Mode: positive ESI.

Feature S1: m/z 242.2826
[57.0700] 16 (C4H9+)
[71.0840] 8 (C5H11+)
[85.1019] 12 (C6H13+)
[86.0985] 5
[161.1349] 2
[202.0775] 3
[242.2835] 100 (C16H36N+ (precursor))
Interpretation: The ion is C16H36N+. Likely class: Organonitrogen compounds. (p = 1.00). tR 157 s.

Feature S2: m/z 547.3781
[55.0545] 3 (C4H7+)
[121.1000] 12
[161.0448] 4 (C6H9O5+)
[185.1189] 5
[298.3420] 9
[374.2209] 1
[491.2654] 1
[547.3805] 100 (C27H56NaO9+ (precursor))
Interpretation: Ion C27H56NaO9+, likely [M+Na]+ of C27H56O9; structure open. Likely class: Organooxygen compounds. Another ion of the same compound would help confirm this. (p = 0.91). tR 148 s.

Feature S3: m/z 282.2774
[55.0166] 3
[55.0542] 100 (C4H7+)
[56.0597] 5
[57.0689] 58 (C4H9+)
[58.0738] 3
[69.0353] 5
[69.0699] 57 (C5H9+)
[70.0753] 3
[77.0365] 6
[79.0535] 6 (C6H7+)
[81.0690] 6 (C6H9+)
[83.0848] 11 (C6H11+)
[86.0593] 2
[95.0840] 9 (C7H11+)
[97.0627] 5
[98.0672] 7
[111.0766] 3
[121.1009] 4 (C9H13+)
Interpretation: The ion is C18H36NO+. Likely class: Fatty Acyls. (p = 1.00). tR 180 s.

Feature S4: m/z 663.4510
[57.0719] 2
[258.1544] 1
[355.7784] 1
[391.1063] 2
[439.2132] 1
[495.2647] 4 (C30H40O4P+)
[496.2791] 3
[551.3242] 2 (C34H48O4P+)
[552.3149] 1
[607.3898] 16 (C38H56O4P+ (loss of C4H8))
[608.3958] 4
[609.3915] 1
[654.4664] 1
[663.4540] 100 (C42H64O4P+ (precursor))
Interpretation: Ion C42H64O4P+, likely [M+H]+ of C42H63O4P; structure open. Likely class: Organic phosphoric acids and derivatives. (p = 0.74). tR 228 s.
Candidates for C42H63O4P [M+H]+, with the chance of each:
0.12 Tris(2,4-di-tert-butylphenyl)phosphate, CC(C)(C)c1ccc(OP(=O)(Oc2ccc(C(C)(C)C)cc2C(C)(C)C)Oc2ccc(C(C)(C)C)cc2C(C)(C)C)c(C(C)(C)C)c1
0.07 tris(2,5-ditert-butylphenyl) phosphate, CC(C)(C)c1ccc(C(C)(C)C)c(OP(=O)(Oc2cc(C(C)(C)C)ccc2C(C)(C)C)Oc2cc(C(C)(C)C)ccc2C(C)(C)C)c1
0.05 tris(3,5-ditert-butylphenyl) phosphate, CC(C)(C)c1cc(OP(=O)(Oc2cc(C(C)(C)C)cc(C(C)(C)C)c2)Oc2cc(C(C)(C)C)cc(C(C)(C)C)c2)cc(C(C)(C)C)c1
0.05 tris[3,5-di(butan-2-yl)phenyl] phosphate, CCC(C)c1cc(OP(=O)(Oc2cc(C(C)CC)cc(C(C)CC)c2)Oc2cc(C(C)CC)cc(C(C)CC)c2)cc(C(C)CC)c1
0.04 tris(3,4-ditert-butylphenyl) phosphate, CC(C)(C)c1ccc(OP(=O)(Oc2ccc(C(C)(C)C)c(C(C)(C)C)c2)Oc2ccc(C(C)(C)C)c(C(C)(C)C)c2)cc1C(C)(C)C
0.67 not listed

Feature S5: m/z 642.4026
[231.1716] 7
[256.1261] 7
[274.1430] 13 (C16H20NO3+)
[300.1911] 4 (C14H26N3O4+)
[318.2059] 8 (C19H28NO3+)
[394.2314] 12
[405.2346] 42
[406.2241] 14 (C22H32NO6+)
[407.2416] 8
[412.2429] 5
[493.3044] 11
[511.3150] 28
[512.3140] 9 (C29H42N3O5+)
[525.3242] 10 (C26H45N4O7+)
[624.3966] 23 (C31H54N5O8+ (loss of H2O))
[625.3936] 18
[626.3954] 6
[642.4080] 100 (C31H56N5O9+ (precursor))
Interpretation: Ion C31H56N5O9+, likely [M+H]+ of C31H55N5O9; structure open. (p = 0.92). tR 132 s.
Candidates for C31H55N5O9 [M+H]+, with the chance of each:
0.49 Stephensiolide D, CCCCCCCCCC(=O)NC1C(=O)NC(CO)C(=O)NC(CO)C(=O)NC(C(C)C)C(=O)NC(C(C)CC)C(=O)OC1C
0.51 not listed

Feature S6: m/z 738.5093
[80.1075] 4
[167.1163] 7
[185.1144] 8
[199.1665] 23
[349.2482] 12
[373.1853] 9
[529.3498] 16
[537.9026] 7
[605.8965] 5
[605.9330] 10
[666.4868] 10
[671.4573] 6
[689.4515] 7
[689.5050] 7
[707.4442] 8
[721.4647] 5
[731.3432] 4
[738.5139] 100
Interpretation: No annotation. tR 188 s.

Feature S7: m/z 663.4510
[57.0719] 1
[311.2930] 1
[327.0835] 2
[383.1452] 3
[439.1985] 5
[474.6975] 1
[495.2639] 20 (C30H40O4P+)
[496.2696] 9
[551.3310] 44 (C34H48O4P+)
[552.3287] 22
[553.3323] 4
[607.3920] 100 (C38H56O4P+ (loss of C4H8))
[608.3936] 47
[608.7994] 1
[609.3962] 11
[610.3914] 2
[663.4551] 94 (C42H64O4P+ (precursor))
Interpretation: Level 2: Tris(2,4-di-tert-butylphenyl)phosphate | C42H63O4P | [M+H]+ | CC(C)(C)c1ccc(OP(=O)(Oc2ccc(C(C)(C)C)cc2C(C)(C)C)Oc2ccc(C(C)(C)C)cc2C(C)(C)C)c(C(C)(C)C)c1. (Organic phosphoric acids and derivatives). tR 223 s.

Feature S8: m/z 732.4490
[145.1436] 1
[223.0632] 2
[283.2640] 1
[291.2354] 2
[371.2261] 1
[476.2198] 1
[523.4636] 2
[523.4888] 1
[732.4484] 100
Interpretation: Unassigned. tR 154 s.

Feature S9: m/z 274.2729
[55.0197] 3
[55.0423] 5
[55.0570] 4
[57.0687] 100 (C4H9+)
[62.0605] 3
[68.0507] 2
[70.0655] 67 (C4H8N+)
[71.0875] 8
[88.0763] 6 (C4H10NO+)
[88.0896] 3
[102.0906] 19 (C5H12NO+)
[106.0841] 7
[204.0976] 3
Interpretation: The ion is C16H36NO2+. (p = 0.99). tR 118 s.

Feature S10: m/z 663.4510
[57.0685] 3
[282.2136] 2
[383.1496] 2
[434.3787] 1
[439.2019] 6 (C26H32O4P+)
[440.2069] 1
[495.2654] 28 (C30H40O4P+)
[496.2654] 7
[551.3275] 48 (C34H48O4P+)
[552.3298] 22
[553.3336] 2
[554.3348] 1
[607.3934] 100 (C38H56O4P+ (loss of C4H8))
[608.3959] 50
[609.3929] 6
[610.3979] 2
[663.4584] 90 (C42H64O4P+ (precursor))
Interpretation: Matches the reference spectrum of Tris(2,4-di-tert-butylphenyl)phosphate. Formula C42H63O4P, ion [M+H]+, structure CC(C)(C)c1ccc(OP(=O)(Oc2ccc(C(C)(C)C)cc2C(C)(C)C)Oc2ccc(C(C)(C)C)cc2C(C)(C)C)c(C(C)(C)C)c1. (Organic acids and derivatives > Organic phosphoric acids and derivatives). tR 224 s.

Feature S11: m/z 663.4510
[327.1556] 1
[383.1313] 1
[439.1985] 3
[440.2110] 1
[495.2616] 5
[526.8314] 1
[551.3270] 4 (C34H48O4P+)
[552.3237] 1
[552.3643] 1
[597.0745] 1
[607.3881] 14 (C38H56O4P+ (loss of C4H8))
[608.3936] 7
[609.4222] 1
[611.4075] 1
[659.8423] 1
[663.4559] 100 (C42H64O4P+ (precursor))
Interpretation: C42H63O4P, [M+H]+: Tris(2,4-di-tert-butylphenyl)phosphate or an isomer (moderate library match). c1(C(C)(C)C)ccc(OP(=O)(Oc2ccc(C(C)(C)C)cc2C(C)(C)C)Oc2ccc(C(C)(C)C)cc2C(C)(C)C)c(C(C)(C)C)c1. Compound class: Organic acids and derivatives / Organic phosphoric acids and derivatives. tR 229 s.

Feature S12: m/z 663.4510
[57.0701] 1
[91.0520] 1
[495.2612] 3
[496.2703] 1
[551.3282] 3 (C34H48O4P+)
[552.3318] 2
[553.3411] 1
[607.3936] 11 (C38H56O4P+ (loss of C4H8))
[608.3926] 5
[609.3922] 2
[663.4554] 100 (C42H64O4P+ (precursor))
Interpretation: [M+H]+ of C42H63O4P. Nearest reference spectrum Tris(2,4-di-tert-butylphenyl)phosphate, CC(C)(C)c1ccc(OP(=O)(Oc2ccc(C(C)(C)C)cc2C(C)(C)C)Oc2ccc(C(C)(C)C)cc2C(C)(C)C)c(C(C)(C)C)c1; the fit is partial, so an isomer is as likely. Belongs to Organic acids and derivatives > Organic phosphoric acids and derivatives. tR 223 s.

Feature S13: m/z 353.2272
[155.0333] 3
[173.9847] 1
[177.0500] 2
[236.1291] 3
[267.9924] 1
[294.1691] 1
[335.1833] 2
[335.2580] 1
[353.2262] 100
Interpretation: Unknown. tR 102 s.

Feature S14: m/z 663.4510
[57.0337] 3
[57.0697] 4
[115.0882] 4
[251.0494] 4
[311.2995] 5
[401.9612] 4
[439.2004] 8 (C26H32O4P+)
[495.2639] 39 (C30H40O4P+)
[496.2956] 2
[551.3270] 79 (C34H48O4P+)
[552.3415] 8
[553.3389] 4 (C34H50O4P+)
[607.3890] 88 (C38H56O4P+ (loss of C4H8))
[607.7368] 5
[608.3950] 32
[609.3964] 14
[649.8191] 3
[663.4511] 100 (C42H64O4P+ (precursor))
Interpretation: Formula C42H63O4P, ion [M+H]+. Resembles Tris(2,4-di-tert-butylphenyl)phosphate (CC(C)(C)c1ccc(OP(=O)(Oc2ccc(C(C)(C)C)cc2C(C)(C)C)Oc2ccc(C(C)(C)C)cc2C(C)(C)C)c(C(C)(C)C)c1) but not peak for peak; possibly an isomer. Belongs to Organic acids and derivatives / Organic phosphoric acids and derivatives. tR 231 s.

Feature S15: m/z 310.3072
[55.0540] 100 (C4H7+)
[57.0698] 79 (C4H9+)
[60.0810] 68 (C3H10N+)
[67.0541] 31 (C5H7+)
[69.0687] 87 (C5H9+)
[71.0831] 21
[72.0845] 24
[79.0554] 15 (C6H7+)
[81.0668] 26
[83.0490] 18 (C5H7O+)
[83.0839] 50 (C6H11+)
[84.0848] 24
[86.0938] 8
[93.0715] 11
[94.0647] 15 (C6H8N+)
[100.0748] 26 (C5H10NO+)
[107.0858] 26 (C8H11+)
[111.0796] 25 (C7H11O+)
Interpretation: The ion is C20H40NO+. (p = 0.98). tR 198 s.

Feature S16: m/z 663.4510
[57.0685] 6
[307.1064] 1
[327.0782] 2
[383.1433] 3 (C22H24O4P+)
[439.2127] 3
[495.2648] 29 (C30H40O4P+)
[496.0095] 1
[496.2723] 4
[551.3271] 48 (C34H48O4P+)
[552.3257] 27
[606.0999] 1
[607.3911] 78 (C38H56O4P+ (loss of C4H8))
[608.3973] 56
[609.3914] 11
[622.8450] 1
[660.1876] 1
[661.7967] 1
[663.4529] 100 (C42H64O4P+ (precursor))
Interpretation: [M+H]+, C42H63O4P, CC(C)(C)c1ccc(OP(=O)(Oc2ccc(C(C)(C)C)cc2C(C)(C)C)Oc2ccc(C(C)(C)C)cc2C(C)(C)C)c(C(C)(C)C)c1, Tris(2,4-di-tert-butylphenyl)phosphate [level 2]. Belongs to Organic acids and derivatives / Organic phosphoric acids and derivatives. tR 228 s.

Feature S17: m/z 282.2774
[55.0543] 100 (C4H7+)
[57.0703] 37 (C4H9+)
[69.0702] 48 (C5H9+)
[71.0837] 19 (C5H11+)
[79.0549] 27 (C6H7+)
[82.0692] 13
[83.0511] 9
[83.0871] 8
[91.0518] 20
[93.0741] 10
[94.0612] 9
[95.0839] 13 (C7H11+)
Interpretation: The ion is C18H36NO+. Likely class: Fatty Acyls. (p = 1.00). tR 181 s.

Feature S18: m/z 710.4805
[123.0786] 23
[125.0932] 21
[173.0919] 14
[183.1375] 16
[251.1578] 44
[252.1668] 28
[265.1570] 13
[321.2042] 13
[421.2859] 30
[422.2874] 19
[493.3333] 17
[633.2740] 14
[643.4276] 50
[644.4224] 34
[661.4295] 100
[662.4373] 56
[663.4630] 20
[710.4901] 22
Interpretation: Not annotated. tR 162 s.

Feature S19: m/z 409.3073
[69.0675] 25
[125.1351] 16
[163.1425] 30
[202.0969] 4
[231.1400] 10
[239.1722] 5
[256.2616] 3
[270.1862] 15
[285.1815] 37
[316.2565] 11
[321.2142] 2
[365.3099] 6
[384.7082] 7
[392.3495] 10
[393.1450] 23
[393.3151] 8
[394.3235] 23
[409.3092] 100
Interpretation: Not annotated. tR 170 s.

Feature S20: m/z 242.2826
[57.0696] 13 (C4H9+)
[71.0862] 9 (C5H11+)
[85.1004] 18 (C6H13+)
[86.1022] 1
[129.0148] 5
[129.0377] 1
[242.2841] 100 (C16H36N+ (precursor))
Interpretation: The ion is C16H36N+. Likely class: Organonitrogen compounds. (p = 1.00). tR 155 s.

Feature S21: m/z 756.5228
[429.3088] 1
[671.4529] 2 (C40H63O8+ (loss of CH11NO3))
[672.4620] 1 (C36H66NO10+ (loss of C5H8O))
[689.4654] 4 (C40H65O9+ (loss of CH9NO2))
[690.4571] 2 (C39H64NO9+ (loss of C2H10O2))
[707.4763] 1 (C40H67O10+ (loss of CH7NO))
[756.5287] 100 (C41H74NO11+ (precursor))
Interpretation: The ion is C41H74NO11+. (p = 0.98). tR 185 s.

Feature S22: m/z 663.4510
[57.0693] 5
[251.0472] 1
[377.6540] 1
[383.1384] 3 (C22H24O4P+)
[439.2040] 5 (C26H32O4P+)
[440.2034] 2
[495.2661] 24 (C30H40O4P+)
[496.2659] 6
[551.3281] 50 (C34H48O4P+)
[552.2093] 2
[552.3259] 33
[553.3563] 2
[607.3934] 100 (C38H56O4P+ (loss of C4H8))
[608.3909] 39
[608.4939] 2
[609.3976] 10
[610.3912] 3
[663.4589] 87 (C42H64O4P+ (precursor))
Interpretation: [M+H]+ of Tris(2,4-di-tert-butylphenyl)phosphate (C42H63O4P); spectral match. CC(C)(C)c1ccc(OP(=O)(Oc2ccc(C(C)(C)C)cc2C(C)(C)C)Oc2ccc(C(C)(C)C)cc2C(C)(C)C)c(C(C)(C)C)c1. Class: Organic acids and derivatives / Organic phosphoric acids and derivatives. tR 225 s.

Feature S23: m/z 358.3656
[57.0702] 56 (C4H9+)
[58.0715] 19
[62.0598] 9
[68.0492] 7
[70.0654] 89
[71.0692] 5
[71.0861] 31 (C5H11+)
[83.0812] 7
[85.0987] 10
[87.0432] 7 (C4H7O2+)
[88.0759] 100
[89.0779] 9
[102.0907] 25
[105.0715] 4
[106.0852] 25
[276.9660] 6
[315.3431] 7
[341.3553] 5
Interpretation: The ion is C22H48NO2+. (p = 1.00). tR 170 s.

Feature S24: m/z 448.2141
[69.0333] 100 (C4H5O+)
[70.0360] 3
[87.0409] 5
[89.0594] 2
[155.0697] 66 (C8H11O3+)
[156.0729] 11
[157.0808] 3
[173.0819] 12 (C8H13O4+)
[235.1195] 2
[241.1036] 4
[244.0903] 2
[259.1162] 7 (C12H19O6+)
[260.1140] 2
[314.7961] 3
[318.2021] 2
[345.1514] 3
[367.2272] 2
[409.4869] 4
Interpretation: Ion C20H34NO10+, likely [M+NH4]+ of C20H30O10; structure open. Likely class: Carboxylic acids and derivatives. (p = 0.93). tR 130 s.
Candidates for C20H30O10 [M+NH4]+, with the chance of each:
0.51 CC1CC(=O)OC(C)CC(=O)OC(C)CC(=O)OC(C)CC(=O)OC(C)CC(=O)O1
0.49 not listed

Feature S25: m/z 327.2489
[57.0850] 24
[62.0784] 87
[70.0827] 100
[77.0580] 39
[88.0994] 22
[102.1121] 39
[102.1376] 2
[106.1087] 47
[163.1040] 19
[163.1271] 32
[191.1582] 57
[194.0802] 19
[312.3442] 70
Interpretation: Unknown. tR 152 s.

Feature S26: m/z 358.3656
[57.0712] 37 (C4H9+)
[58.0647] 6 (C3H8N+)
[62.0579] 5
[70.0665] 36 (C4H8N+)
[71.0667] 7
[71.0872] 14
[72.0869] 8
[75.0246] 7
[81.0681] 7 (C6H9+)
[88.0752] 100 (C4H10NO+)
[96.0854] 9
[106.0873] 30 (C4H12NO2+)
[109.0992] 5 (C8H13+)
[152.1121] 6
[153.0685] 8
[156.0180] 7
[179.0029] 6
[250.0589] 18
Interpretation: The ion is C22H48NO2+. Likely class: Organonitrogen compounds. (p = 1.00). tR 175 s.
Candidates, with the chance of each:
0.07 Stearyldiethanolamine, CCCCCCCCCCCCCCCCCCN(CCO)CCO as [M+H]+
0.03 behenic-acid, CCCCCCCCCCCCCCCCCCCCCC(=O)O as [M+NH4]+
0.90 not listed

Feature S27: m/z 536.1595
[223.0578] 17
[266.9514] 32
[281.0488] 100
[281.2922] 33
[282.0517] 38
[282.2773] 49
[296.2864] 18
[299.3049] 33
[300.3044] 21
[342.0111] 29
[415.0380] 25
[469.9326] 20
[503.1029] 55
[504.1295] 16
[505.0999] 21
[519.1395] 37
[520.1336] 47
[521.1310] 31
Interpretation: No annotation. tR 210 s.

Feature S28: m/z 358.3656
[55.0541] 4
[56.0569] 6
[57.0699] 82 (C4H9+)
[58.0710] 11
[62.0581] 8
[63.0618] 2
[69.0695] 4 (C5H9+)
[70.0656] 100
[71.0852] 25 (C5H11+)
[85.1033] 9
[88.0761] 90
[89.0789] 9
[102.0905] 22
[103.0928] 6
[106.0840] 23
[209.0541] 5
[340.3504] 10
[358.3668] 5 (C22H48NO2+ (precursor))
Interpretation: The ion is C22H48NO2+. (p = 1.00). tR 171 s.

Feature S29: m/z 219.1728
[55.0529] 39 (C4H7+)
[67.0535] 100 (C5H7+)
[77.0402] 35
[79.0533] 34 (C6H7+)
[81.0329] 42 (C5H5O+)
[81.0711] 63 (C6H9+)
[91.0546] 78 (C7H7+)
[92.0563] 28
[93.0673] 39
[101.0385] 56 (C8H5+)
[105.0694] 43 (C8H9+)
[122.0709] 52
[131.0845] 36 (C10H11+ (loss of C5H12O))
[133.0998] 81 (C10H13+ (loss of C5H10O))
[145.0995] 35 (C11H13+ (loss of C4H10O))
[146.0699] 57
[147.1211] 37
[164.0789] 32
Interpretation: The ion is C15H23O+. (p = 0.99). tR 107 s.

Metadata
Organism: Antarctic bacteria
Instrument: Agilent QTOF
Preparation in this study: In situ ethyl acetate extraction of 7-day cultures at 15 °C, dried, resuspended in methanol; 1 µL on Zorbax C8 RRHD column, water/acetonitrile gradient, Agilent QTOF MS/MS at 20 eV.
Medium: SCA
Treatment: sodium nitroprusside (SNP)
Data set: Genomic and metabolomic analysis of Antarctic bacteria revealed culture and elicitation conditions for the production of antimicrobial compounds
